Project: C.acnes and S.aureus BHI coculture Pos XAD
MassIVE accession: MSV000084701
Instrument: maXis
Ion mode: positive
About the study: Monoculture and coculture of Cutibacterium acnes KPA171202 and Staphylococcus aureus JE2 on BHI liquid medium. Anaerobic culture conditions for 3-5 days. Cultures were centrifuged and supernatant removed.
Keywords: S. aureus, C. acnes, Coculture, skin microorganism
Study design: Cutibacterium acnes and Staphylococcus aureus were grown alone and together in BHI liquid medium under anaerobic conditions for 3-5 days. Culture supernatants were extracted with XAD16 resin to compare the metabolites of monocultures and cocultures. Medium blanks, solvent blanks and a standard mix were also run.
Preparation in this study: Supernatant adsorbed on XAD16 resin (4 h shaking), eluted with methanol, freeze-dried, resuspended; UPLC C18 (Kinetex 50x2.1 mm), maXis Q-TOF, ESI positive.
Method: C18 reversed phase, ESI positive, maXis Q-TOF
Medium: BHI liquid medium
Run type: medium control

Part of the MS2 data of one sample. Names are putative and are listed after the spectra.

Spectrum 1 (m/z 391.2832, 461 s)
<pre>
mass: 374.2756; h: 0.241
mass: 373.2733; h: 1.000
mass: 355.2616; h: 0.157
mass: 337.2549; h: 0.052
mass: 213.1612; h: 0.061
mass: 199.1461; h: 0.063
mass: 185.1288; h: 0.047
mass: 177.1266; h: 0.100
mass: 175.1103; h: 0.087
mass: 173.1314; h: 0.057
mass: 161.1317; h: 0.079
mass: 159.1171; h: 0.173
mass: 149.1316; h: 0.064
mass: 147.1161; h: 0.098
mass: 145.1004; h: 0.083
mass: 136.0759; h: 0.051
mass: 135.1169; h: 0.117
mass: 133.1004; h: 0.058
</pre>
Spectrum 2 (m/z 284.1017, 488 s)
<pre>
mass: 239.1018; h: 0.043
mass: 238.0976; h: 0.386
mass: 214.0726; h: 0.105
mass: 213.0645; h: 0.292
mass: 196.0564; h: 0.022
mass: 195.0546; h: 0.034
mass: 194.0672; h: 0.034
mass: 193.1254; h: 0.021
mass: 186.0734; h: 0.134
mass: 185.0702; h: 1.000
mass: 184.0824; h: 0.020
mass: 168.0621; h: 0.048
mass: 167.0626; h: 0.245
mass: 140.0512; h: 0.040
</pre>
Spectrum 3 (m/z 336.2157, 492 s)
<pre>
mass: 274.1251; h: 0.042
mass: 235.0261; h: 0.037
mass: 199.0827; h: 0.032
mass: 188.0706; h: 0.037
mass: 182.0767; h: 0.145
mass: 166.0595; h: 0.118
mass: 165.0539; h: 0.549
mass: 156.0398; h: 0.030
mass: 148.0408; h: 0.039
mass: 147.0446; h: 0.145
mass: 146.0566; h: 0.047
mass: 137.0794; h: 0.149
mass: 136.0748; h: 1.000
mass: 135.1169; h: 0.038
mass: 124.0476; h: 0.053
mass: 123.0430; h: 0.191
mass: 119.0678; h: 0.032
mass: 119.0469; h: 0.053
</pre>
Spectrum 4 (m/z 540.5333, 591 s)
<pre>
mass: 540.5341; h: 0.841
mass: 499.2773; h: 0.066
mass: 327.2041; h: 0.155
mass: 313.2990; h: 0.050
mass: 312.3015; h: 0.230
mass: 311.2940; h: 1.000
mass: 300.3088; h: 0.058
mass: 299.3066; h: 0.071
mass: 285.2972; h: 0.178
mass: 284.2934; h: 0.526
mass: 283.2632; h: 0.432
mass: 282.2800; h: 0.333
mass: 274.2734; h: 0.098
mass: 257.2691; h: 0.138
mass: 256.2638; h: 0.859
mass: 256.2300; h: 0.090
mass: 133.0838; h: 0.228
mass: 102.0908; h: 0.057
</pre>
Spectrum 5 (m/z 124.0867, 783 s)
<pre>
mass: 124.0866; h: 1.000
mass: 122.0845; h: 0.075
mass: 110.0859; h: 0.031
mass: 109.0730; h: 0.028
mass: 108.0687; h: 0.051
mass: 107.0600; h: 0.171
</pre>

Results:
1 (391.2832): C24H38O4, [M+H]+: CC(CCC(=O)O)C1CCC2C3CC(=O)C4CC(O)CCC4(C)C3CCC12C or an isomer (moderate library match).
Annotated peaks: 373.2733 = C24H37O3+ | 177.1266 = C12H17O+ | 175.1103 = C12H15O+ | 173.1314 = C13H17+ | 161.1317 = C12H17+ | 159.1171 = C12H15+ | 149.1316 = C11H17+ | 147.1161 = C11H15+ | 145.1004 = C11H13+ | 135.1169 = C10H15+ | 133.1004 = C10H13+
2 (284.1017): Likely formula C15H13N3O3 ([M+H]+, ion C15H14N3O3+). Likely class: Indoles and derivatives.
Ranked candidates for C15H13N3O3 [M+H]+: 2-(9H-pyrido[3,4-b]indole-3-carbonylamino)propanoic acid, CC(NC(=O)c1cc2c(cn1)[nH]c1ccccc12)C(=O)O (0.51) | CC(NC(=O)c1nccc2c1[nH]c1ccccc12)C(=O)O (in silico) (0.08) | none of these (0.41)
Annotated peaks: 238.0976 = C14H12N3O+ | 214.0726 = C12H10N2O2+• | 213.0645 = C12H9N2O2+ | 185.0702 = C11H9N2O+
3 (336.2157): Level 3: C19H29NO4 | [M+H]+ | C10:0 N-Acyl Tyrosine or isomer | C(CCCCCCC)CC(=O)NC(Cc1ccc(O)cc1)C(=O)O. (Carboxylic acids and derivatives).
Annotated peaks: 165.0539 = C9H9O3+ | 147.0446 = C9H7O2+ | 136.0748 = C8H10NO+ | 123.0430 = C7H7O2+
4 (540.5333): The ion is C34H70NO3+.
Annotated peaks: 540.5341 = precursor | 311.2940 = C20H39O2+ | 284.2934 = C18H38NO+ | 283.2632 = C18H35O2+ | 282.2800 = C18H36NO+ | 274.2734 = C16H36NO2+ | 256.2638 = C16H34NO+ | 102.0908 = C5H12NO+
5 (124.0867): Likely formula C6H9N3 ([M+H]+, ion C6H10N3+).
Ranked candidates for C6H9N3 [M+H]+: benzene-1,3,5-triamine, Nc1cc(N)cc(N)c1 (0.27) | benzene-1,2,4-triamine, Nc1ccc(N)c(N)c1 (0.18) | benzene-1,2,3-triamine, Nc1cccc(N)c1N (0.07) | none of these (0.48)
Annotated peaks: 108.0687 = C6H8N2+• | 107.0600 = C6H7N2+
